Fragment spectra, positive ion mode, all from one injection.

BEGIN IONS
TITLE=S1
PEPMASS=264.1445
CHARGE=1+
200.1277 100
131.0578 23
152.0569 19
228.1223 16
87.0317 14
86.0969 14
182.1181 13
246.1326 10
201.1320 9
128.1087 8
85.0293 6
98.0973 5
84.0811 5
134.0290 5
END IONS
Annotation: Ion C11H22NO6+, likely [M+H]+ of C11H21NO6; structure open. Class: Carboxylic acids and derivatives. Observed at 1.0 min.
Fragment ions: 84.0811 C5H10N+; 85.0293 C4H5O2+; 86.0969 C5H12N+; 98.0973 C6H12N+; 182.1181 C10H16NO2+ (CH6O4 lost); 200.1277 C10H18NO3+ (CH2O2 + H2O lost); 228.1223 C11H18NO4+ (2 H2O lost); 246.1326 C11H20NO5+ (H2O lost)
Chance of each structure for C11H21NO6 [M+H]+: CC(C)CC(NCC(=O)C(O)C(O)CO)C(=O)O, p=0.19; CC(C)CC(NCC1(O)OCC(O)C1O)C(=O)O (in silico), p=0.16; something else, p=0.65

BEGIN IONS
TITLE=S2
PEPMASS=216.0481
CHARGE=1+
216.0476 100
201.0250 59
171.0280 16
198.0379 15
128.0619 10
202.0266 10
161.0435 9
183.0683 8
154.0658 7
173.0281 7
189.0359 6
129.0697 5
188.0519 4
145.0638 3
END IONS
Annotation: Ion C12H10NOS+, likely [M+H]+ of C12H9NOS; structure open. Observed at 4.3 min.
Fragment ions: 128.0619 C10H8+•; 129.0697 C10H9+ (C2HNOS lost); 145.0638 C10H9O+ (C2HNS lost); 154.0658 C11H8N+ (CH2OS lost); 183.0683 C12H9NO+•; 188.0519 C11H10NS+ (CO lost); 189.0359 C11H9OS+ (HCN lost); 198.0379 C12H8NS+ (H2O lost); 201.0250 C11H7NOS+•; 216.0476 C12H10NOS+ (precursor)

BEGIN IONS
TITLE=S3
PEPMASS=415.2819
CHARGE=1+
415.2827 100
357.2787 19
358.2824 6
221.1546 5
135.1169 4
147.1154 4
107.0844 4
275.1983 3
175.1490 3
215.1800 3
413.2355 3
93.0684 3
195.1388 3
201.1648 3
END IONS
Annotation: Composition C24H40NaO4+; not identified further. Class: Steroids and steroid derivatives. Possibly formed in the source. Observed at 5.9 min.
Fragment ions: 135.1169 C10H15+; 175.1490 C13H19+; 195.1388 C12H19O2+; 215.1800 C16H23+; 221.1546 C14H21O2+; 275.1983 C16H28NaO2+; 357.2787 C24H37O2+ (H3NaO2 lost); 415.2827 C24H40NaO4+ (precursor)

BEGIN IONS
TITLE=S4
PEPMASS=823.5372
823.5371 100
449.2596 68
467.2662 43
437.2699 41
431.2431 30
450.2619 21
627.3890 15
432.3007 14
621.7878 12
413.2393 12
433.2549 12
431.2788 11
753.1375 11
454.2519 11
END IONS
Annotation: Unknown. Observed at 6.0 min.

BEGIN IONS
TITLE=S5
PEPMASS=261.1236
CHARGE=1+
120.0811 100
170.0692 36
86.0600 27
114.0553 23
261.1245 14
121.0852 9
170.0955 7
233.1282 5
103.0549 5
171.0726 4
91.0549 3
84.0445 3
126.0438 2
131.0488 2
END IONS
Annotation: [M+H]+ of C14H16N2O3. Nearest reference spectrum cyclo(Phe-4-Hyp), N1C(=O)C2CC(O)CN2C(=O)C1Cc1ccccc1; the fit is partial, so an isomer is as likely. Class: Carboxylic acids and derivatives. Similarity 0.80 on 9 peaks. Observed at 2.6 min.
Fragment ions: 103.0549 C8H7+; 114.0553 C5H8NO2+; 120.0811 C8H10N+; 131.0488 C9H7O+; 170.0692 C7H10N2O3+•; 233.1282 C13H17N2O2+ (CO lost); 261.1245 C14H17N2O3+ (precursor)

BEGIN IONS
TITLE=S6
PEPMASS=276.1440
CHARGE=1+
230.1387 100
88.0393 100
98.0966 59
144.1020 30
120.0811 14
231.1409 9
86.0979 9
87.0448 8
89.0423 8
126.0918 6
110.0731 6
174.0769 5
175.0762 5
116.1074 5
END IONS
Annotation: Ion C12H22NO6+, likely [M+H]+ of C12H21NO6; structure open. Class: Carboxylic acids and derivatives. Observed at 2.4 min.
Fragment ions: 87.0448 C4H7O2+; 88.0393 C3H6NO2+; 98.0966 C6H12N+; 116.1074 C6H14NO+; 120.0811 C8H10N+; 126.0918 C7H12NO+; 144.1020 C7H14NO2+; 174.0769 C7H12NO4+; 175.0762 C11H11O2+; 230.1387 C11H20NO4+ (CH2O2 lost)

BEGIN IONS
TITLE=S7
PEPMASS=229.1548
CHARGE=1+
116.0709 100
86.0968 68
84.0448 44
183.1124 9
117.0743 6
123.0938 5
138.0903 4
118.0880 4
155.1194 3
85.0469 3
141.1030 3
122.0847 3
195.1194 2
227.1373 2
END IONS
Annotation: Ion C11H21N2O3+, likely [M+H]+ of C11H20N2O3; structure open. Class: Carboxylic acids and derivatives. Observed at 2.2 min.
Fragment ions: 84.0448 C4H6NO+; 86.0968 C5H12N+; 116.0709 C5H10NO2+; 183.1124 C9H15N2O2+ (C2H6O lost)
Chance of each structure for C11H20N2O3 [M+H]+: H-Ile-Pro-OH, CCC(C)C(N)C(=O)N1CCCC1C(=O)O, p=0.19; Leucylproline, CC(C)CC(N)C(=O)N1CCCC1C(=O)O, p=0.10; something else, p=0.71

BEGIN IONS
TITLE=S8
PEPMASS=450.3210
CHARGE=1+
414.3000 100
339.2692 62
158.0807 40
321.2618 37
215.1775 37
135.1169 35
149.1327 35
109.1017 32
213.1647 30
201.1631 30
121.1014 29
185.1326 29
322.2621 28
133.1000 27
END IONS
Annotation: [M+H]+ of C26H43NO5. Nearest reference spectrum Glycoursodeoxycholic acid, C(CC(=O)NCC(=O)O)C(C)C1CCC2C3C(O)CC4CC(O)CCC4(C)C3CCC12C; the fit is partial, so an isomer is as likely. Could also be glycodeoxycholic acid (CC(CCC(=O)NCC(=O)O)C1CCC2C3CCC4CC(O)CCC4(C)C3CC(O)C12C). Class: Lipids and lipid-like molecules / Steroids and steroid derivatives. Observed at 5.1 min.
Fragment ions: 109.1017 C8H13+; 121.1014 C9H13+; 135.1169 C10H15+; 149.1327 C11H17+; 158.0807 C7H12NO3+; 185.1326 C14H17+; 201.1631 C15H21+; 213.1647 C16H21+; 339.2692 C24H35O+; 414.3000 C26H40NO3+ (2 H2O lost)

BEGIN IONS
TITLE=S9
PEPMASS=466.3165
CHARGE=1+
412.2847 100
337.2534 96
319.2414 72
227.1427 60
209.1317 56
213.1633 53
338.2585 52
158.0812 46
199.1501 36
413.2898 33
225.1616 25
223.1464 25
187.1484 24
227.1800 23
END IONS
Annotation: Level 3: C26H43NO6 | [M+H]+ | glycocholic acid or isomer | CC(CCC(=O)NCC(=O)O)C1CCC2C3C(O)CC4CC(O)CCC4(C)C3CC(O)C12C. (Lipids and lipid-like molecules > Steroids and steroid derivatives). Observed at 4.2 min.
Fragment ions: 158.0812 C7H12NO3+; 187.1484 C14H19+; 209.1317 C16H17+; 213.1633 C16H21+; 227.1427 C16H19O+; 227.1800 C17H23+; 319.2414 C24H31+; 337.2534 C24H33O+; 412.2847 C26H38NO3+ (3 H2O lost)

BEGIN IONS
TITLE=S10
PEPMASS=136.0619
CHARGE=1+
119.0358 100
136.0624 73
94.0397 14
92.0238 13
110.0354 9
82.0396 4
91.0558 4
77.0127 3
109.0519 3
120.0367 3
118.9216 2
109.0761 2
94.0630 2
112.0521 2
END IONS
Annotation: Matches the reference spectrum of Adenine. Formula C5H5N5, ion [M+H]+, structure Nc1ncnc2[nH]cnc12. (Organoheterocyclic compounds > Imidazopyrimidines). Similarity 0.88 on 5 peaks. Observed at 0.9 min.
Fragment ions: 82.0396 C3H4N3+ (C2H2N2 lost); 92.0238 C4H2N3+ (CH4N2 lost); 94.0397 C4H4N3+ (CH2N2 lost); 109.0519 C4H5N4+ (HCN lost); 119.0358 C5H3N4+ (NH3 lost); 136.0624 C5H6N5+ (precursor)

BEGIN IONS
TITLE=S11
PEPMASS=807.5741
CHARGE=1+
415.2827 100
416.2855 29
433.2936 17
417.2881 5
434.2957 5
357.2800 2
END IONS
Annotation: Composition C48H80NaO8+; not identified further. Class: Steroids and steroid derivatives. Observed at 5.9 min.

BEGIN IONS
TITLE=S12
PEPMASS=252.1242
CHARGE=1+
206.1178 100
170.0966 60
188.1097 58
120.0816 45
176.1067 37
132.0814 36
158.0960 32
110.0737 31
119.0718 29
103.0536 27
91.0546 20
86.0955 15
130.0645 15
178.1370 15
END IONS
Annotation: Ion C13H18NO4+, likely [M+H]+ of C13H17NO4; structure open. Class: Carboxylic acids and derivatives. Observed at 1.4 min.
Fragment ions: 86.0955 C5H12N+; 91.0546 C7H7+; 103.0536 C8H7+; 120.0816 C8H10N+; 130.0645 C9H8N+; 132.0814 C9H10N+; 158.0960 C11H12N+ (C2H6O4 lost); 170.0966 C12H12N+ (CH6O4 lost); 176.1067 C11H14NO+ (C2H4O3 lost); 206.1178 C12H16NO2+ (CH2O2 lost)

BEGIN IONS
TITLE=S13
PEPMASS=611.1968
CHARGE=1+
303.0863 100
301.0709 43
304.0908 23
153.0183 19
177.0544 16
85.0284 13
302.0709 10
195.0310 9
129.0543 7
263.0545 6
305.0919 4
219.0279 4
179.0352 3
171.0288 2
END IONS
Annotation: Level 2: Hesperidin | C28H34O15 | [M+H]+ | COc1ccc(C2CC(=O)c3c(O)cc(OC4OC(COC5OC(C)C(O)C(O)C5O)C(O)C(O)C4O)cc3O2)cc1O Could also be Neohesperidin (COc1ccc(C2CC(=O)c3c(O)cc(OC4OC(CO)C(O)C(O)C4OC4OC(C)C(O)C(O)C4O)cc3O2)cc1O). Belongs to Phenylpropanoids and polyketides > Flavonoids. Observed at 2.8 min.
Fragment ions: 85.0284 C4H5O2+; 129.0543 C6H9O3+; 153.0183 C7H5O4+; 171.0288 C7H7O5+; 177.0544 C10H9O3+; 219.0279 C11H7O5+; 263.0545 C13H11O6+; 301.0709 C16H13O6+; 303.0863 C16H15O6+

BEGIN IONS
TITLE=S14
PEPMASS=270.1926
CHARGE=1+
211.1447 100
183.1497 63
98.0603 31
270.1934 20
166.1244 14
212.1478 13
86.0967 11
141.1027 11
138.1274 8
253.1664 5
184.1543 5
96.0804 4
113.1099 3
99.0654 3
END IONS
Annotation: Ion C12H24N5O2+, likely [M+H]+ of C12H23N5O2; structure open. Class: Carboxylic acids and derivatives. Observed at 1.8 min.
Fragment ions: 86.0967 C5H12N+; 98.0603 C5H8NO+; 138.1274 C9H16N+; 141.1027 C7H13N2O+; 183.1497 C10H19N2O+ (C2H5N3O lost); 211.1447 C11H19N2O2+ (CH5N3 lost); 253.1664 C12H21N4O2+ (NH3 lost); 270.1934 C12H24N5O2+ (precursor)
Chance of each structure for C12H23N5O2 [M+H]+: cyclo(L-Leu-Arg), CC(C)CC1NC(=O)C(CCCNC(=N)N)NC1=O, p=0.44; CCC(C)C1NC(=O)C(CCCNC(=N)N)NC1=O (in silico), p=0.07; something else, p=0.49

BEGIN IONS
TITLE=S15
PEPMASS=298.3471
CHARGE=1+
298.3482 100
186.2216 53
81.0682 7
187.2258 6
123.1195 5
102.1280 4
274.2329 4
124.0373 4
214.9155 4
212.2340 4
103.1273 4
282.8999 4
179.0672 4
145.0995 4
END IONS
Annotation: Composition C20H44N+; not identified further. Class: Organonitrogen compounds. Observed at 5.8 min.
Fragment ions: 102.1280 C6H16N+; 186.2216 C12H28N+; 298.3482 C20H44N+ (precursor)

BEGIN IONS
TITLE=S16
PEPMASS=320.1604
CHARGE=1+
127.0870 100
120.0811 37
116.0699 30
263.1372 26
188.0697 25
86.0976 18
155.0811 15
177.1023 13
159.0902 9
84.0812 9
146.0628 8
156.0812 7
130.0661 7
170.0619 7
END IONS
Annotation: Ion C16H22N3O4+, likely [M+H]+ of C16H21N3O4; structure open. Observed at 2.4 min.
Fragment ions: 84.0812 C5H10N+; 116.0699 C5H10NO2+; 120.0811 C8H10N+; 127.0870 C6H11N2O+; 130.0661 C9H8N+; 155.0811 C7H11N2O2+; 156.0812 C11H10N+; 177.1023 C10H13N2O+; 188.0697 C11H10NO2+
Chance of each structure for C16H21N3O4 [M+H]+: Gly-Phe-Pro, NCC(=O)NC(Cc1ccccc1)C(=O)N1CCCC1C(=O)O, p=0.11; Gly-Pro-Phe, NCC(=O)N1CCCC1C(=O)NC(Cc1ccccc1)C(=O)O, p=0.05; something else, p=0.84

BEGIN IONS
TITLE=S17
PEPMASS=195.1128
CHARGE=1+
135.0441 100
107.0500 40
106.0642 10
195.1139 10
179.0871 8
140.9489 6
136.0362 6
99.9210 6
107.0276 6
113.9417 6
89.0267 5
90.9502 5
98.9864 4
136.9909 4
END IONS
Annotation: Ion C10H15N2O2+, likely [M+H]+ of C10H14N2O2; structure open. Observed at 5.2 min.
Fragment ions: 106.0642 C7H8N+ (C3H7NO2 lost); 107.0500 C7H7O+ (C3H8N2O lost); 135.0441 C8H7O2+ (C2H8N2 lost); 195.1139 C10H15N2O2+ (precursor)

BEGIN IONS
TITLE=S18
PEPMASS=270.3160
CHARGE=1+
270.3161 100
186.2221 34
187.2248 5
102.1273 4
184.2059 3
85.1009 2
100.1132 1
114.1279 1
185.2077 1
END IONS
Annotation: Composition C18H40N+; not identified further. Class: Organonitrogen compounds. Observed at 5.4 min.
Fragment ions: 85.1009 C6H13+; 102.1273 C6H16N+; 184.2059 C12H26N+ (C6H14 lost); 186.2221 C12H28N+ (C6H12 lost); 270.3161 C18H40N+ (precursor)

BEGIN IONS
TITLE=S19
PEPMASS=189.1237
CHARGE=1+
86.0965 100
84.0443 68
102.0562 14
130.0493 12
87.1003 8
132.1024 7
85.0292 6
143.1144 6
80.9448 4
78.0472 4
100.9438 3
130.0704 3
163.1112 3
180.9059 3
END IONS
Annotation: Ion C8H17N2O3+, likely [M+H]+ of C8H16N2O3; structure open. Class: Carboxylic acids and derivatives. Observed at 1.2 min.
Fragment ions: 84.0443 C4H6NO+; 85.0292 C4H5O2+; 86.0965 C5H12N+; 130.0493 C5H8NO3+ (C3H9N lost); 132.1024 C6H14NO2+ (C2H3NO lost)
Chance of each structure for C8H16N2O3 [M+H]+: Gly-Leu, CC(C)CC(NC(=O)CN)C(=O)O, p=0.32; Gly-Ile, CCC(C)C(NC(=O)CN)C(=O)O, p=0.10; something else, p=0.58

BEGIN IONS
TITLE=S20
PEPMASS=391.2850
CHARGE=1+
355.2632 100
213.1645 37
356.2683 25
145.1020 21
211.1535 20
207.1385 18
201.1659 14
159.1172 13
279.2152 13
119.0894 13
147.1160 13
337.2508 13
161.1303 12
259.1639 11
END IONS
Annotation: Composition C24H39O4+; not identified further. Class: Steroids and steroid derivatives. Observed at 4.8 min.
Fragment ions: 145.1020 C11H13+; 147.1160 C11H15+; 159.1172 C12H15+; 207.1385 C13H19O2+; 213.1645 C16H21+; 355.2632 C24H35O2+ (2 H2O lost)

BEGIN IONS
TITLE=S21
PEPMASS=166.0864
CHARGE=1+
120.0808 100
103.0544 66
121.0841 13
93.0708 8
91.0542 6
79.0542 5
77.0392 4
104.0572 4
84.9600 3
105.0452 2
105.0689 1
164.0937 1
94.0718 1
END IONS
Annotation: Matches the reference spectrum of Phenylalanine. Formula C9H11NO2, ion [M+H]+, structure NC(Cc1ccccc1)C(=O)O. Belongs to Organic acids and derivatives / Carboxylic acids and derivatives. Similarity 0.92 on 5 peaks. Observed at 1.1 min.
Fragment ions: 79.0542 C6H7+ (C3H5NO2 lost); 91.0542 C7H7+ benzyl/tropylium; 93.0708 C7H9+ (C2H3NO2 lost); 103.0544 C8H7+ (CH5NO2 lost); 120.0808 C8H10N+ phenylalanine immonium

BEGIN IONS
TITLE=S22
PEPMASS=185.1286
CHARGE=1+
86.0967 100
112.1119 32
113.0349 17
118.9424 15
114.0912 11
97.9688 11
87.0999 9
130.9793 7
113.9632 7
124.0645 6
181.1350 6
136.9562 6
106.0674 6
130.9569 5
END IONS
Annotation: Composition C9H17N2O2+; not identified further. Class: Carboxylic acids and derivatives. Observed at 2.5 min.
Fragment ions: 86.0967 C5H12N+ (C4H5NO2 lost); 112.1119 C7H14N+ (C2H3NO2 lost); 113.0349 C4H5N2O2+ (C5H12 lost); 114.0912 C6H12NO+ (C3H5NO lost)
Chance of each structure for C9H16N2O2 [M+H]+: 3-methyl-6-(2-methylpropyl)piperazine-2,5-dione, CC(C)CC1NC(=O)C(C)NC1=O, p=0.15; 3-[(2S)-Butan-2-yl]-6-methylpiperazine-2,5-dione, CCC(C)C1NC(=O)C(C)NC1=O, p=0.06; something else, p=0.79

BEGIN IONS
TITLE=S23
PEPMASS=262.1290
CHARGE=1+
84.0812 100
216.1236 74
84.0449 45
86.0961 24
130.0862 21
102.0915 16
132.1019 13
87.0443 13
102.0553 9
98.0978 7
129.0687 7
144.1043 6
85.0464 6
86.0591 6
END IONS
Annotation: Ion C11H20NO6+, likely [M+H]+ of C11H19NO6; structure open. Class: Carboxylic acids and derivatives. Observed at 1.5 min.
Fragment ions: 84.0449 C4H6NO+; 84.0812 C5H10N+; 86.0591 C4H8NO+; 86.0961 C5H12N+; 87.0443 C4H7O2+; 102.0553 C4H8NO2+; 102.0915 C5H12NO+; 130.0862 C6H12NO2+; 132.1019 C6H14NO2+; 216.1236 C10H18NO4+ (CH2O2 lost)

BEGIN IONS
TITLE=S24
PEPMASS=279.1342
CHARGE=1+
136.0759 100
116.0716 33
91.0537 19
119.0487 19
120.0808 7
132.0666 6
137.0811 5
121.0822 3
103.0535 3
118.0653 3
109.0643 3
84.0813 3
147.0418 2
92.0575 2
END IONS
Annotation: tyrosyl-proline, NC(Cc1ccc(O)cc1)C(=O)N1CCCC1C(=O)O or a close isomer (C14H18N2O4, [M+H]+). Class: Carboxylic acids and derivatives. Observed at 1.7 min.
Fragment ions: 91.0537 C7H7+; 116.0716 C5H10NO2+; 119.0487 C8H7O+; 120.0808 C8H10N+; 136.0759 C8H10NO+
Chance of each structure for C14H18N2O4 [M+H]+: tyrosyl-proline, NC(Cc1ccc(O)cc1)C(=O)N1CCCC1C(=O)O, p=0.94; something else, p=0.06

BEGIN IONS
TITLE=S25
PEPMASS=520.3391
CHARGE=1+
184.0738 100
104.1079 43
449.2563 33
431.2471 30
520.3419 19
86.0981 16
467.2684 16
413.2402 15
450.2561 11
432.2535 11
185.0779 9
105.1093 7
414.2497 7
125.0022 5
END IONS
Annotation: Lipid: LPC 18:2 (C26H50NO7P, [M+H]+). Observed at 6.0 min.
Fragment ions: 104.1079 C5H14NO+; 184.0738 C5H15NO4P+; 520.3419 C26H51NO7P+ (precursor)

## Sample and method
Organism: Prevotella bivia
Acquired on: maXis
Preparation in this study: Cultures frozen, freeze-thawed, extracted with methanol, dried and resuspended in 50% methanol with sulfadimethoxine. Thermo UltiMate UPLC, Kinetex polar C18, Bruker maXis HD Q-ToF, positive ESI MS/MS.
Sample metadata: strain: Prevotella bivia DNF00188; material: bacterial culture; extract: methanol; medium: fecal culture medium with bile salts; method: polar C18 reverse phase, positive ESI, maXis Q-ToF; time: 72 h anaerobic incubation
Project: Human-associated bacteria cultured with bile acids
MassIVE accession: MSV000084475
